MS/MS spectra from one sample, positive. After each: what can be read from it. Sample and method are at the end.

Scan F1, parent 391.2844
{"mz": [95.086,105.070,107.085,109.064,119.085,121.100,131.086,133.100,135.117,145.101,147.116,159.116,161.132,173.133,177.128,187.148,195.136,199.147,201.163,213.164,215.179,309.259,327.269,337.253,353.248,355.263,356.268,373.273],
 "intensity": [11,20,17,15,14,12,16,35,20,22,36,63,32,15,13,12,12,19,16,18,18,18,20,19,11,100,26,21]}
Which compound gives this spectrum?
Ion C24H39O4+, likely [M+H]+ of C24H38O4; structure open. Elutes at 364 s.
Candidates for C24H38O4 [M+H]+, with the chance of each: CC(CCC(=O)O)C1CCC2C3CC(=O)C4CC(O)CCC4(C)C3CCC12C: 0.09; 3beta,7beta-Dihydroxychol-5-en-24-oic Acid, CC(CCC(=O)O)C1CCC2C3C(O)C=C4CC(O)CCC4(C)C3CCC12C: 0.05; not listed: 0.86
Peak assignments: 95.086 C7H11+; 105.070 C8H9+; 107.085 C8H11+; 109.064 C7H9O+; 119.085 C9H11+; 121.100 C9H13+; 131.086 C10H11+; 133.100 C10H13+; 135.117 C10H15+; 145.101 C11H13+; 147.116 C11H15+; 159.116 C12H15+; 161.132 C12H17+; 187.148 C14H19+; 199.147 C15H19+ (loss of C9H20O4); 201.163 C15H21+ (loss of C9H18O4); 213.164 C16H21+ (loss of C8H18O4); 215.179 C16H23+ (loss of C8H16O4); 337.253 C24H33O+ (loss of 3 H2O); 355.263 C24H35O2+ (loss of 2 H2O); 373.273 C24H37O3+ (loss of H2O)

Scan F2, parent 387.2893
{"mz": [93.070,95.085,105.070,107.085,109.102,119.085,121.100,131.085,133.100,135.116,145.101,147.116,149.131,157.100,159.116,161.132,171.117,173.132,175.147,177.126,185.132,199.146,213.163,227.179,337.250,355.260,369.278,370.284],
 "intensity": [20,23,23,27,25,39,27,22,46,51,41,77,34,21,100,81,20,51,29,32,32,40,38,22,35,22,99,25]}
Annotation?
The ion is C25H39O3+. Elutes at 366 s.
Peak assignments: 93.070 C7H9+; 95.085 C7H11+; 105.070 C8H9+; 107.085 C8H11+; 109.102 C8H13+; 119.085 C9H11+; 131.085 C10H11+; 135.116 C10H15+; 145.101 C11H13+; 147.116 C11H15+; 149.131 C11H17+; 159.116 C12H15+; 161.132 C12H17+; 171.117 C13H15+; 173.132 C13H17+; 175.147 C13H19+; 177.126 C12H17O+; 185.132 C14H17+; 213.163 C16H21+ (loss of C9H18O3); 227.179 C17H23+ (loss of C8H16O3); 337.250 C24H33O+ (loss of CH6O2); 369.278 C25H37O2+ (loss of H2O)

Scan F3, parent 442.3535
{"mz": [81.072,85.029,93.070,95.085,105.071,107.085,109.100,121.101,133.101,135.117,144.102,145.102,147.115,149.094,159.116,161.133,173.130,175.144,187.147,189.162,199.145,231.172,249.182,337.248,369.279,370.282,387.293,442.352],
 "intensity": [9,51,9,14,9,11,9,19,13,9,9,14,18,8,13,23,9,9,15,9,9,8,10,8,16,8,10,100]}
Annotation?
Level 3: CAR 18:1;O | C25H47NO5 | [M+H]+. Elutes at 366 s.
Peak assignments: 93.070 C7H9+; 95.085 C7H11+; 107.085 C8H11+; 109.100 C8H13+; 121.101 C9H13+; 133.101 C10H13+; 144.102 C7H14NO2+; 147.115 C11H15+; 159.116 C12H15+; 161.133 C12H17+; 187.147 C14H19+; 189.162 C14H21+; 231.172 C16H23O+; 442.352 precursor

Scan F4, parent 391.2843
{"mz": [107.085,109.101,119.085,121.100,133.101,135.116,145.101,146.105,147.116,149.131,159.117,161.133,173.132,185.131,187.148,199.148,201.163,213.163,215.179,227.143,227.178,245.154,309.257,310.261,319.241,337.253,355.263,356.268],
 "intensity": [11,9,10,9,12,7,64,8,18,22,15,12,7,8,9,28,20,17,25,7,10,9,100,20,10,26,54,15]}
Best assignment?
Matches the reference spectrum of 12-Ketolithocholic acid. Formula C24H38O4, ion [M+H]+, structure CC(CCC(=O)O)C1CCC2C3CCC4CC(O)CCC4(C)C3CC(=O)C12C. Elutes at 375 s.
Peak assignments: 107.085 C8H11+; 109.101 C8H13+; 119.085 C9H11+; 121.100 C9H13+; 133.101 C10H13+; 135.116 C10H15+; 145.101 C11H13+; 147.116 C11H15+; 149.131 C11H17+; 159.117 C12H15+; 161.133 C12H17+; 173.132 C13H17+; 185.131 C14H17+; 187.148 C14H19+; 199.148 C15H19+ (loss of C9H20O4); 201.163 C15H21+ (loss of C9H18O4); 213.163 C16H21+ (loss of C8H18O4); 215.179 C16H23+ (loss of C8H16O4); 227.178 C17H23+ (loss of C7H16O4); 245.154 C16H21O2+ (loss of C8H18O2); 309.257 C23H33+ (loss of CH6O4); 319.241 C24H31+ (loss of H8O4); 337.253 C24H33O+ (loss of 3 H2O); 355.263 C24H35O2+ (loss of 2 H2O)

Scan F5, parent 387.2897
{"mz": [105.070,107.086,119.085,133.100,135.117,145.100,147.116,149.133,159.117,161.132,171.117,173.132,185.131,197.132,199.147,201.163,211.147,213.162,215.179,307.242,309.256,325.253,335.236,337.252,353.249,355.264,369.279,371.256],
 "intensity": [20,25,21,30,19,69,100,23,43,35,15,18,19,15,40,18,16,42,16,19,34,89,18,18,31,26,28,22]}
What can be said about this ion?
The ion is C25H39O3+. Elutes at 377 s.
Peak assignments: 105.070 C8H9+; 107.086 C8H11+; 119.085 C9H11+; 133.100 C10H13+; 135.117 C10H15+; 145.100 C11H13+; 147.116 C11H15+; 149.133 C11H17+; 159.117 C12H15+; 161.132 C12H17+; 171.117 C13H15+; 173.132 C13H17+; 185.131 C14H17+; 197.132 C15H17+ (loss of C10H22O3); 199.147 C15H19+ (loss of C10H20O3); 201.163 C15H21+ (loss of C10H18O3); 211.147 C16H19+ (loss of C9H20O3); 213.162 C16H21+ (loss of C9H18O3); 215.179 C16H23+ (loss of C9H16O3); 307.242 C23H31+ (loss of C2H8O3); 309.256 C23H33+ (loss of C2H6O3); 325.253 C23H33O+ (loss of C2H6O2); 335.236 C24H31O+ (loss of CH8O2); 337.252 C24H33O+ (loss of CH6O2); 369.279 C25H37O2+ (loss of H2O); 371.256 C24H35O3+ (loss of CH4)

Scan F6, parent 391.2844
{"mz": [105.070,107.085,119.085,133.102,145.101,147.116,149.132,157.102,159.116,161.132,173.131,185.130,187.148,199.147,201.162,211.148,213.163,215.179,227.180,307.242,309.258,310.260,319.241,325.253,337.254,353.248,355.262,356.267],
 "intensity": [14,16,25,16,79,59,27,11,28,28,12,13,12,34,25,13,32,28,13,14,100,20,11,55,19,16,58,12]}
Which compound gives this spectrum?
[M+H]+, C24H38O4, CC(CCC(=O)O)C1CCC2C3CCC4CC(O)CCC4(C)C3CC(=O)C12C, 12-Ketolithocholic acid [level 2]. Elutes at 379 s.
Peak assignments: 105.070 C8H9+; 107.085 C8H11+; 119.085 C9H11+; 145.101 C11H13+; 147.116 C11H15+; 149.132 C11H17+; 159.116 C12H15+; 161.132 C12H17+; 173.131 C13H17+; 187.148 C14H19+; 199.147 C15H19+ (loss of C9H20O4); 201.162 C15H21+ (loss of C9H18O4); 213.163 C16H21+ (loss of C8H18O4); 215.179 C16H23+ (loss of C8H16O4); 227.180 C17H23+ (loss of C7H16O4); 309.258 C23H33+ (loss of CH6O4); 319.241 C24H31+ (loss of H8O4); 355.262 C24H35O2+ (loss of 2 H2O)

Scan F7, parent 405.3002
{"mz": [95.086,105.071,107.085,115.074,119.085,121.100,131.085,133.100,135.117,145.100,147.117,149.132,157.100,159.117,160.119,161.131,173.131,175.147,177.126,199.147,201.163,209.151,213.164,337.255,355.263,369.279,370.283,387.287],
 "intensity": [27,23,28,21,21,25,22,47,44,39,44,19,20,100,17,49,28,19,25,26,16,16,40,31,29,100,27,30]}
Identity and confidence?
The ion is C25H41O4+. Elutes at 382 s.
Peak assignments: 105.071 C8H9+; 107.085 C8H11+; 115.074 C6H11O2+; 119.085 C9H11+; 121.100 C9H13+; 131.085 C10H11+; 133.100 C10H13+; 135.117 C10H15+; 145.100 C11H13+; 147.117 C11H15+; 149.132 C11H17+; 157.100 C12H13+; 159.117 C12H15+; 161.131 C12H17+; 173.131 C13H17+; 175.147 C13H19+; 177.126 C12H17O+; 199.147 C15H19+; 201.163 C15H21+; 213.164 C16H21+ (loss of C9H20O4); 355.263 C24H35O2+ (loss of CH6O2); 369.279 C25H37O2+ (loss of 2 H2O); 387.287 C25H39O3+ (loss of H2O)

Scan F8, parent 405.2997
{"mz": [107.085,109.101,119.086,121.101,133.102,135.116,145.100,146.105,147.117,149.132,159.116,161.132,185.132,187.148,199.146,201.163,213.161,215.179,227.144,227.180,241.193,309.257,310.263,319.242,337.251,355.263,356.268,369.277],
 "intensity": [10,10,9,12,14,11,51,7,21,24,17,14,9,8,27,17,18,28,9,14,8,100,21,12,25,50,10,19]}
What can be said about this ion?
Level 2: methyl (3alpha)-3-hydroxy-12-oxocholan-24-oate | C25H40O4 | [M+H]+ | COC(=O)CCC(C)C1CCC2C3CCC4CC(O)CCC4(C)C3CC(=O)C12C. Elutes at 429 s.
Peak assignments: 107.085 C8H11+; 109.101 C8H13+; 119.086 C9H11+; 121.101 C9H13+; 133.102 C10H13+; 135.116 C10H15+; 145.100 C11H13+; 147.117 C11H15+; 149.132 C11H17+; 159.116 C12H15+; 161.132 C12H17+; 185.132 C14H17+; 187.148 C14H19+; 201.163 C15H21+; 215.179 C16H23+ (loss of C9H18O4); 227.180 C17H23+ (loss of C8H18O4); 241.193 C18H25+ (loss of C7H16O4); 309.257 C23H33+ (loss of C2H8O4); 319.242 C24H31+ (loss of CH10O4); 337.251 C24H33O+ (loss of CH8O3); 355.263 C24H35O2+ (loss of CH6O2); 369.277 C25H37O2+ (loss of 2 H2O)

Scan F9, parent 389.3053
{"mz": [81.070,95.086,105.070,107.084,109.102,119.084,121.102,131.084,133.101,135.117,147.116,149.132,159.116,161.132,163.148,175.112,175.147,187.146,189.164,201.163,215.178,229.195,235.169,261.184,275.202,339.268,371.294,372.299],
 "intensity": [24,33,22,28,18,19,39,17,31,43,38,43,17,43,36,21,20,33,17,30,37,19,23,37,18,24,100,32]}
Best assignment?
The ion is C25H41O3+. Elutes at 448 s.
Peak assignments: 81.070 C6H9+; 95.086 C7H11+; 105.070 C8H9+; 107.084 C8H11+; 119.084 C9H11+; 131.084 C10H11+; 133.101 C10H13+; 135.117 C10H15+; 147.116 C11H15+; 149.132 C11H17+; 159.116 C12H15+; 161.132 C12H17+; 163.148 C12H19+; 175.147 C13H19+; 189.164 C14H21+; 201.163 C15H21+ (loss of C10H20O3); 215.178 C16H23+ (loss of C9H18O3); 229.195 C17H25+ (loss of C8H16O3); 235.169 C15H23O2+ (loss of C10H18O); 261.184 C17H25O2+ (loss of C8H16O); 339.268 C24H35O+ (loss of CH6O2); 371.294 C25H39O2+ (loss of H2O)

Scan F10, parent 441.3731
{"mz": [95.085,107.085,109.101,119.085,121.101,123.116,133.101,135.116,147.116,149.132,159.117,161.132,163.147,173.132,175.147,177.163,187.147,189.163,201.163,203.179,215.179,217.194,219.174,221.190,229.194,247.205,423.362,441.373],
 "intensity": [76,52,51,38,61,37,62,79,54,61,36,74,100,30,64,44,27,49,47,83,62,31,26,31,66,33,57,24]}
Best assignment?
The ion is C30H49O2+. Class: Prenol lipids. Elutes at 464 s.
Peak assignments: 95.085 C7H11+; 107.085 C8H11+; 109.101 C8H13+; 119.085 C9H11+; 121.101 C9H13+; 123.116 C9H15+; 133.101 C10H13+; 135.116 C10H15+; 147.116 C11H15+; 149.132 C11H17+; 159.117 C12H15+; 161.132 C12H17+; 163.147 C12H19+; 173.132 C13H17+; 175.147 C13H19+; 177.163 C13H21+; 187.147 C14H19+; 189.163 C14H21+; 201.163 C15H21+; 203.179 C15H23+; 215.179 C16H23+; 217.194 C16H25+; 219.174 C15H23O+; 221.190 C15H25O+; 229.194 C17H25+; 247.205 C17H27O+ (loss of C13H22O); 423.362 C30H47O+ (loss of H2O); 441.373 precursor

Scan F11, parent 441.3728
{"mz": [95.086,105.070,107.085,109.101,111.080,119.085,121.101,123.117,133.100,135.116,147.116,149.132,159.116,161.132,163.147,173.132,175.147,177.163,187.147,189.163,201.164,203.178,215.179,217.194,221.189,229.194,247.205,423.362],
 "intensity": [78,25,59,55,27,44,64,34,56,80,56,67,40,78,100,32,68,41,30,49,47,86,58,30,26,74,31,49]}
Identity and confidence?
C30H48O2, seen as [M+H]+. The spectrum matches Soyaspongenol C, CC1(C)C=CC2(C)CCC3(C)C(=CCC4C5(C)CCC(O)C(C)(CO)C5CCC43C)C2C1 (MSI level 2). Elutes at 465 s.
Peak assignments: 95.086 C7H11+; 105.070 C8H9+; 107.085 C8H11+; 109.101 C8H13+; 111.080 C7H11O+; 119.085 C9H11+; 121.101 C9H13+; 123.117 C9H15+; 133.100 C10H13+; 135.116 C10H15+; 147.116 C11H15+; 149.132 C11H17+; 159.116 C12H15+; 161.132 C12H17+; 163.147 C12H19+; 173.132 C13H17+; 175.147 C13H19+; 177.163 C13H21+; 187.147 C14H19+; 189.163 C14H21+; 201.164 C15H21+; 203.178 C15H23+; 215.179 C16H23+; 217.194 C16H25+; 221.189 C15H25O+; 229.194 C17H25+; 247.205 C17H27O+ (loss of C13H22O); 423.362 C30H47O+ (loss of H2O)

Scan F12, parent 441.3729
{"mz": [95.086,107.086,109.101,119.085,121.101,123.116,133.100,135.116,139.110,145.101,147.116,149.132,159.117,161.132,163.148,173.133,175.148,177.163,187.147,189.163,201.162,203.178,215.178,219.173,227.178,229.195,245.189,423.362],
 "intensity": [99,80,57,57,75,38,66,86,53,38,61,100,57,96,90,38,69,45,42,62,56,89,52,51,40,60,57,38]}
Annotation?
Level 2: Soyaspongenol C | C30H48O2 | [M+H]+ | CC1(C)C=CC2(C)CCC3(C)C(=CCC4C5(C)CCC(O)C(C)(CO)C5CCC43C)C2C1. Elutes at 473 s.
Peak assignments: 95.086 C7H11+; 107.086 C8H11+; 109.101 C8H13+; 119.085 C9H11+; 121.101 C9H13+; 123.116 C9H15+; 133.100 C10H13+; 135.116 C10H15+; 145.101 C11H13+; 147.116 C11H15+; 149.132 C11H17+; 159.117 C12H15+; 161.132 C12H17+; 163.148 C12H19+; 173.133 C13H17+; 175.148 C13H19+; 177.163 C13H21+; 187.147 C14H19+; 189.163 C14H21+; 203.178 C15H23+; 215.178 C16H23+; 219.173 C15H23O+; 227.178 C17H23+; 229.195 C17H25+; 423.362 C30H47O+ (loss of H2O)

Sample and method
Organism: Mus musculus
Mass spectrometer: maXis
Preparation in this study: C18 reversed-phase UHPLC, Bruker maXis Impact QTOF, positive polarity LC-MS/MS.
Method: C18 reversed-phase UHPLC, positive mode, maXis Impact
Title: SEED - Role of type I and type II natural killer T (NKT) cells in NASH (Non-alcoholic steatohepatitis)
